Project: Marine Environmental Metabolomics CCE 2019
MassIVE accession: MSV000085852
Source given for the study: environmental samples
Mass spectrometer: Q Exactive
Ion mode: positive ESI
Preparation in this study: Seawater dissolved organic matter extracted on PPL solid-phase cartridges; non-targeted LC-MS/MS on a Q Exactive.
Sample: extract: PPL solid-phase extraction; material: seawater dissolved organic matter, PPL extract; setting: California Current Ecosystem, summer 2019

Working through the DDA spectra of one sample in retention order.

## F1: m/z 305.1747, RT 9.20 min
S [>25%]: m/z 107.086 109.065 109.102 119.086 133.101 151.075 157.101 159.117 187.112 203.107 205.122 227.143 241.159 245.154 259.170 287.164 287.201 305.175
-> Ion formula C18H25O4+; adduct and structure open. Confidence 1.00.
Peak formulas, by exact mass: 107.086 C8H11+ loss of C10H14O4 | 109.065 C7H9O+ loss of C11H16O3 | 109.102 C8H13+ loss of C10H12O4 | 119.086 C9H11+ loss of C9H14O4 | 133.101 C10H13+ loss of C8H12O4 | 151.075 C9H11O2+ loss of C9H14O2 | 157.101 C12H13+ loss of C6H12O4 | 159.117 C12H15+ loss of C6H10O4 | 187.112 C13H15O+ loss of C5H10O3 | 203.107 C13H15O2+ loss of C5H10O2 | 205.122 C13H17O2+ loss of C5H8O2 | 227.143 C16H19O+ loss of C2H6O3 | 241.159 C17H21O+ loss of CH2O2 + H2O | 245.154 C16H21O2+ loss of C2H4O2 | 259.170 C17H23O2+ loss of CH2O2 | 287.164 C18H23O3+ loss of H2O | 305.175 C18H25O4+ (precursor)

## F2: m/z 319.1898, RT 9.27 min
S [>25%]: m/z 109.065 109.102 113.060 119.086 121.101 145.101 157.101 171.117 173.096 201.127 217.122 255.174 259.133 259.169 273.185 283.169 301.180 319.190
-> Ion formula C19H27O4+; adduct and structure open. Confidence 1.00.
Peak formulas, by exact mass: 109.065 C7H9O+ | 109.102 C8H13+ | 113.060 C6H9O2+ | 119.086 C9H11+ | 121.101 C9H13+ loss of C10H14O4 | 145.101 C11H13+ loss of C8H14O4 | 157.101 C12H13+ loss of C7H14O4 | 171.117 C13H15+ loss of C6H12O4 | 173.096 C12H13O+ loss of C7H14O3 | 201.127 C14H17O+ loss of C5H10O3 | 217.122 C14H17O2+ loss of C5H10O2 | 255.174 C18H23O+ loss of CH2O2 + H2O | 259.133 C16H19O3+ loss of C3H8O | 259.169 C17H23O2+ loss of C2H4O2 | 273.185 C18H25O2+ loss of CH2O2 | 301.180 C19H25O3+ loss of H2O | 319.190 C19H27O4+ (precursor)

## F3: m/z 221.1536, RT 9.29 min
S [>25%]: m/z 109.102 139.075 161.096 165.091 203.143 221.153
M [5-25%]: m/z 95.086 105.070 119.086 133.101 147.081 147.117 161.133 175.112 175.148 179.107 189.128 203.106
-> Ion formula C14H21O2+; adduct and structure open. Confidence 1.00.
Peak formulas, by exact mass: 95.086 C7H11+ loss of C7H10O2 | 105.070 C8H9+ loss of C6H12O2 | 109.102 C8H13+ loss of C6H8O2 | 119.086 C9H11+ loss of C5H10O2 | 133.101 C10H13+ loss of C4H8O2 | 139.075 C8H11O2+ loss of C6H10 | 147.081 C10H11O+ loss of C4H10O | 147.117 C11H15+ loss of C3H6O2 | 161.096 C11H13O+ loss of C3H8O | 161.133 C12H17+ loss of C2H4O2 | 165.091 C10H13O2+ loss of C4H8 | 175.112 C12H15O+ loss of C2H6O | 175.148 C13H19+ loss of CH2O2 | 179.107 C11H15O2+ loss of C3H6 | 189.128 C13H17O+ loss of CH4O | 203.143 C14H19O+ loss of H2O | 221.153 C14H21O2+ (precursor)

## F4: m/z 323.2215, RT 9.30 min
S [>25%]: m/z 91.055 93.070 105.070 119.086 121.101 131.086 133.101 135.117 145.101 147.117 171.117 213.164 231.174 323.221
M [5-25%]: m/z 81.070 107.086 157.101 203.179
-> Ion formula C19H31O4+; adduct and structure open. Confidence 1.00.
Peak formulas, by exact mass: 81.070 C6H9+ | 91.055 C7H7+ | 93.070 C7H9+ | 105.070 C8H9+ | 107.086 C8H11+ | 119.086 C9H11+ | 121.101 C9H13+ | 131.086 C10H11+ loss of C9H20O4 | 133.101 C10H13+ loss of C9H18O4 | 135.117 C10H15+ loss of C9H16O4 | 145.101 C11H13+ loss of C8H18O4 | 147.117 C11H15+ loss of C8H16O4 | 157.101 C12H13+ loss of C7H18O4 | 171.117 C13H15+ loss of C6H16O4 | 203.179 C15H23+ loss of C4H8O4 | 213.164 C16H21+ loss of C3H10O4 | 231.174 C16H23O+ loss of C3H8O3 | 323.221 C19H31O4+ (precursor)

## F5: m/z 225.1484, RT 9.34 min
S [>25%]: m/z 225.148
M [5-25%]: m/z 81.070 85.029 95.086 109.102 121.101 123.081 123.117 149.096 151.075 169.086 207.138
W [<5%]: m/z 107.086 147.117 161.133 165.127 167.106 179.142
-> Ion formula C13H21O3+; adduct and structure open. Confidence 1.00.
Peak formulas, by exact mass: 81.070 C6H9+ loss of C7H12O3 | 85.029 C4H5O2+ loss of C9H16O | 95.086 C7H11+ loss of C6H10O3 | 107.086 C8H11+ loss of C5H10O3 | 109.102 C8H13+ loss of C5H8O3 | 121.101 C9H13+ loss of C4H8O3 | 123.081 C8H11O+ loss of C5H10O2 | 123.117 C9H15+ loss of C4H6O3 | 147.117 C11H15+ loss of C2H6O3 | 149.096 C10H13O+ loss of C3H8O2 | 151.075 C9H11O2+ loss of C4H10O | 161.133 C12H17+ loss of CH2O2 + H2O | 165.127 C11H17O+ loss of C2H4O2 | 167.106 C10H15O2+ loss of C3H6O | 169.086 C9H13O3+ loss of C4H8 | 207.138 C13H19O2+ loss of H2O | 225.148 C13H21O3+ (precursor)

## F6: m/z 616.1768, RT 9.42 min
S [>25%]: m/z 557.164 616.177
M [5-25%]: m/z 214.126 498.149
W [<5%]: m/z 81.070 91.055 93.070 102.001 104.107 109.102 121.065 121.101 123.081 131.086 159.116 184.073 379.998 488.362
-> Unassigned.

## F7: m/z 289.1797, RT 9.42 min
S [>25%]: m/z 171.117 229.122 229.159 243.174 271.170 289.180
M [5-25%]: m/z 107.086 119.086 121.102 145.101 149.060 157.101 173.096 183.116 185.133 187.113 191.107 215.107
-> Ion formula C18H25O3+; adduct and structure open. Confidence 1.00.
Peak formulas, by exact mass: 107.086 C8H11+ loss of C10H14O3 | 119.086 C9H11+ loss of C9H14O3 | 121.102 C9H13+ loss of C9H12O3 | 145.101 C11H13+ loss of C7H12O3 | 149.060 C9H9O2+ loss of C9H16O | 157.101 C12H13+ loss of C6H12O3 | 171.117 C13H15+ loss of C5H10O3 | 173.096 C12H13O+ loss of C6H12O2 | 183.116 C14H15+ loss of C4H10O3 | 185.133 C14H17+ loss of C4H8O3 | 187.113 C13H15O+ loss of C5H10O2 | 191.107 C12H15O2+ loss of C6H10O | 215.107 C14H15O2+ loss of C4H10O | 229.122 C15H17O2+ loss of C3H8O | 229.159 C16H21O+ loss of C2H4O2 | 243.174 C17H23O+ loss of CH2O2 | 271.170 C18H23O2+ loss of H2O | 289.180 C18H25O3+ (precursor)

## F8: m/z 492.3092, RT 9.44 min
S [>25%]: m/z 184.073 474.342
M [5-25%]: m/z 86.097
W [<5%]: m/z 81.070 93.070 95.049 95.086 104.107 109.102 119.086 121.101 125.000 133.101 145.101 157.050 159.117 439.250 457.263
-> lysophosphatidylcholine; LPC 16:2; C24H46NO7P; [M+H]+.
Peak formulas, by exact mass: 86.097 C5H12N+ | 125.000 C2H6O4P+ | 184.073 C5H15NO4P+

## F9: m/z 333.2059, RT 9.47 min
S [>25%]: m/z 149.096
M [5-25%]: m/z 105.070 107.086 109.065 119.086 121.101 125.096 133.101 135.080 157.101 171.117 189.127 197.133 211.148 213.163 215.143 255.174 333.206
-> Ion formula C20H29O4+; adduct and structure open. Confidence 1.00.
Peak formulas, by exact mass: 105.070 C8H9+ | 107.086 C8H11+ | 109.065 C7H9O+ | 119.086 C9H11+ | 121.101 C9H13+ | 125.096 C8H13O+ | 133.101 C10H13+ | 135.080 C9H11O+ loss of C11H18O3 | 149.096 C10H13O+ loss of C10H16O3 | 157.101 C12H13+ loss of C8H16O4 | 171.117 C13H15+ loss of C7H14O4 | 189.127 C13H17O+ loss of C7H12O3 | 197.133 C15H17+ loss of C5H12O4 | 211.148 C16H19+ loss of C4H10O4 | 213.163 C16H21+ loss of C4H8O4 | 215.143 C15H19O+ loss of C5H10O3 | 255.174 C18H23O+ loss of C2H6O3 | 333.206 C20H29O4+ (precursor)

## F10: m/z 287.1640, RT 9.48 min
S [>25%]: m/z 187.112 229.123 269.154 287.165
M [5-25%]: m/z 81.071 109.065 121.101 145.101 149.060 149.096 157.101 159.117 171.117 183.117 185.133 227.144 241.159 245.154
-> Ion formula C18H23O3+; adduct and structure open. Confidence 1.00.
Peak formulas, by exact mass: 81.071 C6H9+ | 109.065 C7H9O+ loss of C11H14O2 | 121.101 C9H13+ loss of C9H10O3 | 145.101 C11H13+ loss of C7H10O3 | 149.060 C9H9O2+ loss of C9H14O | 149.096 C10H13O+ loss of C8H10O2 | 157.101 C12H13+ loss of C6H10O3 | 159.117 C12H15+ loss of C6H8O3 | 171.117 C13H15+ loss of C5H8O3 | 183.117 C14H15+ loss of C4H8O3 | 185.133 C14H17+ loss of C4H6O3 | 187.112 C13H15O+ loss of C5H8O2 | 227.144 C16H19O+ loss of C2H4O2 | 229.123 C15H17O2+ loss of C3H6O | 241.159 C17H21O+ loss of CH2O2 | 245.154 C16H21O2+ loss of C2H2O | 269.154 C18H21O2+ loss of H2O | 287.165 C18H23O3+ (precursor)

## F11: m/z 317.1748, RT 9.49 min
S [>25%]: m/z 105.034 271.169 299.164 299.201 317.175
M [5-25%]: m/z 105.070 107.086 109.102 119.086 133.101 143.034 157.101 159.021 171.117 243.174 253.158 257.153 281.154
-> Ion formula C19H25O4+; adduct and structure open. Confidence 1.00.
Peak formulas, by exact mass: 105.034 C7H5O+ | 105.070 C8H9+ | 107.086 C8H11+ | 109.102 C8H13+ | 119.086 C9H11+ loss of C10H14O4 | 133.101 C10H13+ loss of C9H12O4 | 143.034 C6H7O4+ loss of C13H18 | 157.101 C12H13+ loss of C7H12O4 | 171.117 C13H15+ loss of C6H10O4 | 243.174 C17H23O+ loss of C2H2O3 | 271.169 C18H23O2+ loss of CH2O2 | 281.154 C19H21O2+ loss of 2 H2O | 299.164 C19H23O3+ loss of H2O | 317.175 C19H25O4+ (precursor)

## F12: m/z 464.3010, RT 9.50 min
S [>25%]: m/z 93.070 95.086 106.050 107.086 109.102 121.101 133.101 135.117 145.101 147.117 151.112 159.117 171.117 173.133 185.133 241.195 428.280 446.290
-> Ion formula C26H42NO6+; adduct and structure open. Confidence 1.00.
Peak formulas, by exact mass: 93.070 C7H9+ | 95.086 C7H11+ | 106.050 C3H8NO3+ | 107.086 C8H11+ | 109.102 C8H13+ | 121.101 C9H13+ | 133.101 C10H13+ | 135.117 C10H15+ | 145.101 C11H13+ | 147.117 C11H15+ | 151.112 C10H15O+ | 159.117 C12H15+ | 171.117 C13H15+ | 173.133 C13H17+ | 185.133 C14H17+ | 241.195 C18H25+ | 428.280 C26H38NO4+ loss of 2 H2O | 446.290 C26H40NO5+ loss of H2O
